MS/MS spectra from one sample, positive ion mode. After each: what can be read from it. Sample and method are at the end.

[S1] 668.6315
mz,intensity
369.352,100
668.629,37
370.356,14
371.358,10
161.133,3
Lipid: CE 18:1 (C45H78O2, [M+NH4]+). Double-bond position and branching are not determined. Observed at 11.2 min.

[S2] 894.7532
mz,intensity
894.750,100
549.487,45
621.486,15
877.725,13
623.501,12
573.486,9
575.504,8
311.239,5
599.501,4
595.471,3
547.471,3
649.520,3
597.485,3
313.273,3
Peaks explained: 877.725 C57H97O6+, 623.501 C41H67O4+, 621.486 C41H65O4+, 575.504 C37H67O4+, 573.486 C37H65O4+, 549.487 C35H65O4+. triacylglycerol; TG 54:7; C57H96O6; [M+NH4]+. Observed at 10.0 min.

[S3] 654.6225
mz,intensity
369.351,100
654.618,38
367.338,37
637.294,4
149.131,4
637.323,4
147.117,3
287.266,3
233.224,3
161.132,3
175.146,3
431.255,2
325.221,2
Main product ions: 369.351 C27H45+, 367.338 C27H43+. Lipid CE 17:1 (C44H76O2, [M+NH4]+); chains and positions are not fixed. Confidence 0.96. Observed at 10.8 min.

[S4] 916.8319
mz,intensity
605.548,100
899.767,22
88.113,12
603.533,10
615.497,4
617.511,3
Ion C58H110NO6+, likely [M+NH4]+ of C58H106O6; structure open. Likely class: Glycerolipids. Confidence 0.94. Observed at 10.2 min.

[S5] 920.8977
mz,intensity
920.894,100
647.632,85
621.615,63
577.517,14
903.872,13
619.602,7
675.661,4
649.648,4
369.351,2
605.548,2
Fragments: 647.632 C43H83O3+, 619.602 C41H79O3+. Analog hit: TG O-58:2 | [M+NH4]+ | delta -26.0157 | -C2H2. So [M+NH4]+ of C59H114O5. Likely change: C2H2 fewer. The link is tentative. Observed at 11.7 min.

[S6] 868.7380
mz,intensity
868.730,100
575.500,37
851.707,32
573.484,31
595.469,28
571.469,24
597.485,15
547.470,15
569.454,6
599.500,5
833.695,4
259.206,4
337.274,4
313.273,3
Peaks explained: 597.485 C39H65O4+, 569.454 C37H61O4+, 547.470 C35H63O4+, 259.206 C18H27O+. Precursor ion composition C55H98NO6+; no structure assigned. Observed at 9.8 min.

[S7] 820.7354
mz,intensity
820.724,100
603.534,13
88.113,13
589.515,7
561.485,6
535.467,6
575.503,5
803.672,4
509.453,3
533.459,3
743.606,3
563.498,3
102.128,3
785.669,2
Main product ions: 603.534 C39H71O4+, 575.503 C37H67O4+. The ion is C51H98NO6+. Likely class: Glycerolipids. Confidence 0.93. Observed at 9.4 min.

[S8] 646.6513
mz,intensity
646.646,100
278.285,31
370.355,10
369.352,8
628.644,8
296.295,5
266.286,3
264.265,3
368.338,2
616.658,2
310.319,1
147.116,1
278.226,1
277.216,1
Peaks explained: 628.644 C43H82NO+, 296.295 C19H38NO+, 278.285 C19H36N+. Ion C43H84NO2+, likely [M+H-H2O]+ of C43H85NO3; structure open. Likely class: Sphingolipids. Confidence 0.96. Observed at 9.0 min.

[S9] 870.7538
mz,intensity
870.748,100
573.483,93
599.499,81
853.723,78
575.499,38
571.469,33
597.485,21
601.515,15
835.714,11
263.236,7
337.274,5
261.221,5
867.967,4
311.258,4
Peaks explained: 835.714 C55H95O5+, 597.485 C39H65O4+, 571.469 C37H63O4+, 337.274 C21H37O3+, 263.236 C18H31O+, 261.221 C18H29O+. Level 4: C55H100NO6+. Observed at 10.0 min.

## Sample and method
Source: Homo sapiens
Study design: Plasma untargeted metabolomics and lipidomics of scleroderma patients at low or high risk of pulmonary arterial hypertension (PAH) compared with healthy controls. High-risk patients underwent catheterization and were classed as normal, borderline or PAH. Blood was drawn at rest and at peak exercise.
Clinical group: scleroderma, low risk of PAH
Treatment: rest
Material: plasma
Method: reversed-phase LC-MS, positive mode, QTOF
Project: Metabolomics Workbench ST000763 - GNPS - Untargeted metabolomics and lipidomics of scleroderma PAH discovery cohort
